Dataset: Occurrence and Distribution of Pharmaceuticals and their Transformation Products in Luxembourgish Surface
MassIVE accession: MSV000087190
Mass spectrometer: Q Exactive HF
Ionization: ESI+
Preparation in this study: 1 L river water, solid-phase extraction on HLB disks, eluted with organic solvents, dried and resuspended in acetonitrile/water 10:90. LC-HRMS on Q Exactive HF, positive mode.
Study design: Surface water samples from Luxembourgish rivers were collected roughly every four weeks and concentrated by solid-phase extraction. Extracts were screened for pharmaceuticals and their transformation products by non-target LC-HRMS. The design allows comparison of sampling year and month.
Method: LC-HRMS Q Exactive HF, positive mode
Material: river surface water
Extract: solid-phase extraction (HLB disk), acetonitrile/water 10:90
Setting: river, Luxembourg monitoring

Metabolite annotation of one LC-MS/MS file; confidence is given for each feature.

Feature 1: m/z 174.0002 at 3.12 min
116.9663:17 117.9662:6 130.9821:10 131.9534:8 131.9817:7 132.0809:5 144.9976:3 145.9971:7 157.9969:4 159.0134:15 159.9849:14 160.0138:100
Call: No annotation.

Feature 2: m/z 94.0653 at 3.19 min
53.0389:2[C4H5+] 57.9351:1 65.0388:1[C5H5+] 66.0466:5 67.0544:1[C5H7+] 77.0388:1[C6H5+] 92.0578:1 94.0653:100[C6H8N+ precursor]
Call: Ion formula C6H8N+; adduct and structure open. (p = 1.00)

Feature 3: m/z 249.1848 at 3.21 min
99.0806:9[C6H11O+] 121.1014:10[C9H13+] 133.1014:16[C10H13+] 147.1171:14[C11H15+] 161.0963:52[C11H13O+] 165.1276:12[C11H17O+] 175.1487:9[C13H19+] 189.1278:15[C13H17O+] 189.1642:18[C14H21+] 191.1436:14[C13H19O+] 213.1643:9[C16H21+] 231.1385:10 231.1746:100[C16H23O+] 249.1851:89[C16H25O2+ precursor]
Call: Ion C16H25O2+, likely [M+H]+ of C16H24O2; structure open. (p = 0.80)

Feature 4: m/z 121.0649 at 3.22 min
53.0388:3[C4H5+] 79.0543:7[C6H7+] 84.9599:9 91.0544:22[C7H7+] 93.0701:45[C7H9+] 95.0493:17[C6H7O+] 97.0079:5 103.0544:19[C8H7+] 104.9482:5 105.0449:7 105.0701:10 106.9641:4 111.0235:7 121.0649:100[C8H9O+ precursor]
Call: Ion formula C8H9O+; adduct and structure open. (p = 1.00)

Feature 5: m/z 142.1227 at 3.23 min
55.0544:2[C4H7+] 58.0654:4[C3H8N+] 60.0447:3[C2H6NO+] 82.9035:2 83.0856:4[C6H11+] 84.0808:8[C5H10N+] 85.9109:3 86.0601:3[C4H8NO+] 90.9477:3 96.0812:3[C6H10N+] 97.0647:2[C6H9O+] 113.9639:6 131.9744:5 142.1229:100[C8H16NO+ precursor]
Call: Ion formula C8H16NO+; adduct and structure open. (p = 0.98).
Ranked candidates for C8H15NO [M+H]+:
  Pelletierine, CC(=O)CC1CCCCN1, p=21%
  6,6-dimethylazepan-4-one, CC1(C)CNCCC(=O)C1, p=4%
  N-Cyclohexylacetamide, CC(=O)NC1CCCCC1, p=3%
  none of these, p=72%

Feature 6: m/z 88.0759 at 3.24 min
56.0498:6[C3H6N+] 58.0654:3[C3H8N+] 60.0446:1[C2H6NO+] 60.0810:6[C3H10N+] 70.0653:27[C4H8N+] 71.0492:1[C4H7O+] 72.9982:7 88.0759:100[C4H10NO+ precursor]
Call: Ion formula C4H10NO+; adduct and structure open. (p = 1.00)

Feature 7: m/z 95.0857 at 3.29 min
53.0389:6[C4H5+] 55.0545:16[C4H7+] 65.0388:6[C5H5+] 67.0544:79[C5H7+] 93.0701:11 95.0857:100[C7H11+ precursor]
Call: Ion formula C7H11+; adduct and structure open. (p = 1.00)

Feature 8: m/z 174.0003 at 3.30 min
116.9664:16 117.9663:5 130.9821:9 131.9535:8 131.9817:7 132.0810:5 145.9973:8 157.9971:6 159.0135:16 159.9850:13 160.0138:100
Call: No confident match or formula.

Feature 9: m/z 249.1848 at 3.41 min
59.0494:8[C3H7O+] 99.0806:8[C6H11O+] 133.1014:15[C10H13+] 147.1169:8[C11H15+] 151.1118:7[C10H15O+] 161.0963:43[C11H13O+] 165.1275:15[C11H17O+] 175.1120:11[C12H15O+] 189.1274:13[C13H17O+] 189.1640:17[C14H21+] 191.1434:13[C13H19O+] 213.1638:9[C16H21+] 231.1745:100[C16H23O+] 249.1850:88[C16H25O2+ precursor]
Call: Ion C16H25O2+, likely [M+H]+ of C16H24O2; structure open. (p = 0.80)

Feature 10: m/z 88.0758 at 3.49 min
56.0497:4[C3H6N+] 58.0654:3[C3H8N+] 60.0446:2[C2H6NO+] 60.0810:4[C3H10N+] 68.0497:1 70.0653:28[C4H8N+] 71.0493:2[C4H7O+] 72.9982:5 88.0759:100[C4H10NO+ precursor]
Call: Ion C4H10NO+, likely [M+H]+ of C4H9NO; structure open. (p = 0.92).
Ranked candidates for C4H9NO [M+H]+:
  3-iminobutan-2-ol, CC(=N)C(C)O, p=7%
  4-iminobutan-2-ol, CC(O)CC=N, p=7%
  4-iminobutan-1-ol, N=CCCCO, p=5%
  none of these, p=81%

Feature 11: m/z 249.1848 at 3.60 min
85.0652:8[C5H9O+] 133.1014:9[C10H13+] 147.1168:9[C11H15+] 151.1119:9[C10H15O+] 161.0964:44[C11H13O+] 165.1277:15[C11H17O+] 175.1123:8[C12H15O+] 175.1487:8[C13H19+] 189.1277:13[C13H17O+] 189.1641:16[C14H21+] 191.1436:12[C13H19O+] 231.1388:8 231.1746:100[C16H23O+] 249.1851:81[C16H25O2+ precursor]
Call: Ion C16H25O2+, likely [M+H]+ of C16H24O2; structure open. (p = 0.79)

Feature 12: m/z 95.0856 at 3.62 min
53.0389:6[C4H5+] 55.0545:20[C4H7+] 65.0388:6[C5H5+] 67.0544:83[C5H7+] 93.0701:11 95.0857:100[C7H11+ precursor]
Call: Ion formula C7H11+; adduct and structure open. (p = 1.00)

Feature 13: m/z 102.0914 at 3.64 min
56.0497:5[C3H6N+] 57.0701:2[C4H9+] 58.0654:20[C3H8N+] 72.0809:1[C4H10N+] 74.0238:18 74.0601:13[C3H8NO+] 74.0965:3[C4H12N+] 84.0445:5 84.0809:1[C5H10N+] 85.0285:5 102.0915:100[C5H12NO+ precursor]
Call: Ion formula C5H12NO+; adduct and structure open. (p = 1.00)

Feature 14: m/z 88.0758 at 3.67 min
56.0498:4[C3H6N+] 58.0654:3[C3H8N+] 60.0446:5[C2H6NO+] 60.0810:6[C3H10N+] 68.0496:1 70.0653:25[C4H8N+] 71.0129:1 71.0494:2[C4H7O+] 72.9982:4 88.0759:100[C4H10NO+ precursor]
Call: Ion C4H10NO+, likely [M+H]+ of C4H9NO; structure open. (p = 0.79).
Ranked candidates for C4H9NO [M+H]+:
  2-methylazetidin-2-ol, CC1(O)CCN1, p=4%
  3-aminobut-3-en-2-ol, C=C(N)C(C)O, p=4%
  1-imino-2-methylpropan-2-ol, CC(C)(O)C=N, p=3%
  none of these, p=89%

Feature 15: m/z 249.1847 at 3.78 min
59.0494:10[C3H7O+] 119.0857:10[C9H11+] 133.1012:12[C10H13+] 147.1168:10[C11H15+] 161.0963:41[C11H13O+] 165.1276:11[C11H17O+] 175.1117:11[C12H15O+] 189.1275:16[C13H17O+] 189.1639:17[C14H21+] 191.1429:14[C13H19O+] 203.1434:9[C14H19O+] 231.1378:9 231.1746:100[C16H23O+] 249.1849:84[C16H25O2+ precursor]
Call: Ion C16H25O2+, likely [M+H]+ of C16H24O2; structure open. (p = 0.80)

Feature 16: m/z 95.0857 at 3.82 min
53.0389:7[C4H5+] 55.0545:20[C4H7+] 65.0387:5[C5H5+] 67.0544:80[C5H7+] 68.0497:3 77.0387:4 93.0701:12 95.0857:100[C7H11+ precursor]
Call: Ion formula C7H11+; adduct and structure open. (p = 1.00)

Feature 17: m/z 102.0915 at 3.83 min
56.0498:5[C3H6N+] 57.0339:1 57.0702:2[C4H9+] 58.0654:18[C3H8N+] 74.0238:18 74.0602:13[C3H8NO+] 74.0966:3[C4H12N+] 84.0446:5 84.0810:1[C5H10N+] 85.0286:5 102.0916:100[C5H12NO+ precursor]
Call: Ion formula C5H12NO+; adduct and structure open. (p = 1.00)

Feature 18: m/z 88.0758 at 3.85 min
56.0497:4[C3H6N+] 58.0654:3[C3H8N+] 60.0446:2[C2H6NO+] 60.0810:6[C3H10N+] 70.0653:27[C4H8N+] 71.0129:1 71.0492:1[C4H7O+] 72.9982:6 88.0759:100[C4H10NO+ precursor]
Call: Ion C4H10NO+, likely [M+H]+ of C4H9NO; structure open. (p = 0.92).
Ranked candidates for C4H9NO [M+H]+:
  3-iminobutan-2-ol, CC(=N)C(C)O, p=7%
  4-iminobutan-2-ol, CC(O)CC=N, p=7%
  4-iminobutan-1-ol, N=CCCCO, p=5%
  none of these, p=81%

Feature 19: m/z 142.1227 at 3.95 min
55.0546:4[C4H7+] 58.0653:3[C3H8N+] 60.0446:5[C2H6NO+] 83.0857:7[C6H11+] 96.0445:3 96.0812:3[C6H10N+] 97.0651:4[C6H9O+] 110.0698:2 112.8519:3 124.0759:3 142.1229:100[C8H16NO+ precursor]
Call: Ion C8H16NO+, likely [M+H]+ of C8H15NO; structure open. (p = 0.95).
Ranked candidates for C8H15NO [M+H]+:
  N-Cyclohexylacetamide, CC(=O)NC1CCCCC1, p=42%
  N-hex-5-enylacetamide, C=CCCCCNC(C)=O (in silico), p=4%
  none of these, p=54%

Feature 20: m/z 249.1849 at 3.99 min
99.0808:10[C6H11O+] 121.1014:9[C9H13+] 133.1014:11[C10H13+] 147.1170:11[C11H15+] 161.0964:40[C11H13O+] 165.1279:13[C11H17O+] 173.1330:10[C13H17+] 175.1116:11[C12H15O+] 189.1277:14[C13H17O+] 189.1643:16[C14H21+] 191.1430:13[C13H19O+] 231.1387:10 231.1746:100[C16H23O+] 249.1849:90[C16H25O2+ precursor]
Call: Ion C16H25O2+, likely [M+H]+ of C16H24O2; structure open. (p = 0.79)

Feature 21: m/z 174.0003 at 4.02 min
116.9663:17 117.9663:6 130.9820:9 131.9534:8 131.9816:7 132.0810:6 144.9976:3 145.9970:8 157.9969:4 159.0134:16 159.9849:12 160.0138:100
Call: No annotation.

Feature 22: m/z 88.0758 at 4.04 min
56.0497:4[C3H6N+] 58.0654:3[C3H8N+] 60.0447:2[C2H6NO+] 60.0810:6[C3H10N+] 70.0653:26[C4H8N+] 71.0128:1 71.0493:2[C4H7O+] 72.9982:5 88.0759:100[C4H10NO+ precursor]
Call: Ion C4H10NO+, likely [M+H]+ of C4H9NO; structure open. (p = 0.92).
Ranked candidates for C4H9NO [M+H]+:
  3-iminobutan-2-ol, CC(=N)C(C)O, p=7%
  4-iminobutan-2-ol, CC(O)CC=N, p=7%
  4-iminobutan-1-ol, N=CCCCO, p=5%
  none of these, p=81%

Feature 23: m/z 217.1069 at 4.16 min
55.0545:4 83.0494:7[C5H7O+] 83.0856:6[C6H11+] 85.0649:6[C5H9O+] 101.0601:5[C5H9O2+] 111.0443:28[C6H7O2+] 127.0757:5[C7H11O2+] 129.0549:9[C6H9O3+] 155.0705:100[C8H11O3+] 171.1168:4 173.0812:24[C8H13O4+] 199.0967:5[C10H15O4+] 199.1118:5 217.1066:71[C10H17O5+ precursor]
Call: Ion formula C10H17O5+; adduct and structure open. (p = 0.99)

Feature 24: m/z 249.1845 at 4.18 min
121.1013:9[C9H13+] 133.1015:13[C10H13+] 147.1167:11[C11H15+] 161.0963:43[C11H13O+] 165.1276:10[C11H17O+] 175.1117:13[C12H15O+] 189.1277:12[C13H17O+] 189.1640:19[C14H21+] 191.1434:14[C13H19O+] 203.1430:10[C14H19O+] 213.1637:10[C16H21+] 231.1382:11 231.1746:100[C16H23O+] 249.1846:90[C16H25O2+ precursor]
Call: Ion C16H25O2+, likely [M+H]+ of C16H24O2; structure open. (p = 0.79)

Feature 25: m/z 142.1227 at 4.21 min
52.0305:3 55.0545:4[C4H7+] 60.0445:5[C2H6NO+] 83.0857:4[C6H11+] 84.0808:4[C5H10N+] 87.8994:2 97.1011:3[C7H13+] 110.0289:2 124.0216:3 124.0759:2 124.1122:2[C8H14N+] 130.9820:3 142.1229:100[C8H16NO+ precursor]
Call: Ion C8H16NO+, likely [M+H]+ of C8H15NO; structure open. (p = 0.98).
Ranked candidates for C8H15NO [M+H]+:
  N-Cyclohexylacetamide, CC(=O)NC1CCCCC1, p=44%
  2-(cyclohexylamino)acetaldehyde, O=CCNC1CCCCC1, p=6%
  none of these, p=50%

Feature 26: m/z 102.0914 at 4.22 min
56.0498:3[C3H6N+] 57.0338:1 57.0702:2[C4H9+] 58.0654:18[C3H8N+] 60.0447:1 72.0809:1 74.0238:11 74.0602:10[C3H8NO+] 74.0965:3[C4H12N+] 84.0446:3 84.0810:2[C5H10N+] 85.0285:4 102.0915:100[C5H12NO+ precursor]
Call: Ion formula C5H12NO+; adduct and structure open. (p = 1.00)

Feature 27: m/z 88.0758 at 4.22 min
56.0497:4[C3H6N+] 58.0654:4[C3H8N+] 60.0446:2[C2H6NO+] 60.0810:6[C3H10N+] 70.0653:29[C4H8N+] 71.0128:1 71.0492:2[C4H7O+] 72.9982:6 88.0758:100[C4H10NO+ precursor]
Call: Ion C4H10NO+, likely [M+H]+ of C4H9NO; structure open. (p = 0.92).
Ranked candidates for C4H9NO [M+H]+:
  3-iminobutan-2-ol, CC(=N)C(C)O, p=7%
  4-iminobutan-2-ol, CC(O)CC=N, p=7%
  4-iminobutan-1-ol, N=CCCCO, p=5%
  none of these, p=81%

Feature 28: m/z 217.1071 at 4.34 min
83.0492:8[C5H7O+] 83.0857:5[C6H11+] 85.0649:4[C5H9O+] 87.0441:5[C4H7O2+] 101.0599:5[C5H9O2+] 111.0442:25[C6H7O2+] 127.0753:5[C7H11O2+] 129.0549:10[C6H9O3+] 155.0704:100[C8H11O3+] 173.0811:25[C8H13O4+] 175.1120:4 199.0965:4 199.1116:5 217.1066:73[C10H17O5+ precursor]
Call: Ion formula C10H17O5+; adduct and structure open. (p = 0.99)

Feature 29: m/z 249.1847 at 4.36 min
121.1013:9[C9H13+] 133.1015:10[C10H13+] 147.1171:10[C11H15+] 151.1119:8[C10H15O+] 161.0963:48[C11H13O+] 165.1276:13[C11H17O+] 175.1120:10[C12H15O+] 175.1482:8[C13H19+] 189.1279:12[C13H17O+] 189.1641:15[C14H21+] 191.1433:14[C13H19O+] 231.1386:9 231.1745:100[C16H23O+] 249.1850:80[C16H25O2+ precursor]
Call: Ion C16H25O2+, likely [M+H]+ of C16H24O2; structure open. (p = 0.80)

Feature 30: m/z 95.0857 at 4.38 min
53.0389:7[C4H5+] 55.0545:20[C4H7+] 65.0388:6[C5H5+] 67.0544:78[C5H7+] 93.0701:10 95.0857:100[C7H11+ precursor]
Call: Ion formula C7H11+; adduct and structure open. (p = 1.00).
Ranked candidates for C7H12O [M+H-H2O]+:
  2E,4Z-Heptadien-1-ol, CCC=CC=CCO, p=11%
  none of these, p=89%

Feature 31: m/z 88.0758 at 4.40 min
56.0498:3[C3H6N+] 58.0654:3[C3H8N+] 60.0447:1[C2H6NO+] 60.0810:5[C3H10N+] 70.0653:28[C4H8N+] 71.0493:3[C4H7O+] 72.9982:5 88.0759:100[C4H10NO+ precursor]
Call: Ion C4H10NO+, likely [M+H]+ of C4H9NO; structure open. (p = 0.93).
Ranked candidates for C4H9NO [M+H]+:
  3-iminobutan-2-ol, CC(=N)C(C)O, p=7%
  4-iminobutan-2-ol, CC(O)CC=N, p=7%
  4-iminobutan-1-ol, N=CCCCO, p=5%
  none of these, p=81%

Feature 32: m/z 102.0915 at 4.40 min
56.0498:4[C3H6N+] 57.0338:1 57.0701:2[C4H9+] 58.0654:18[C3H8N+] 74.0238:12 74.0602:10[C3H8NO+] 74.0965:3[C4H12N+] 84.0445:3 84.0809:1[C5H10N+] 85.0286:5 85.0648:1 102.0915:100[C5H12NO+ precursor]
Call: Ion formula C5H12NO+; adduct and structure open. (p = 1.00)

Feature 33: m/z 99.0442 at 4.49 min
53.0389:10[C4H5+] 55.0546:3 57.0338:15[C3H5O+] 58.0654:5 71.0493:100[C4H7O+] 79.0544:23 81.0337:10[C5H5O+] 81.0700:37 99.0443:89[C5H7O2+ precursor]
Call: Ion formula C5H7O2+; adduct and structure open. (p = 1.00).
Ranked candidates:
  Levulinic acid, CC(=O)CCC(=O)O as [M+H-H2O]+, p=30%
  2-methylbut-2-enedial, CC(C=O)=CC=O as [M+H]+, p=5%
  alpha-Angelica lactone, CC1=CCC(=O)O1 as [M+H]+, p=3%
  none of these, p=62%
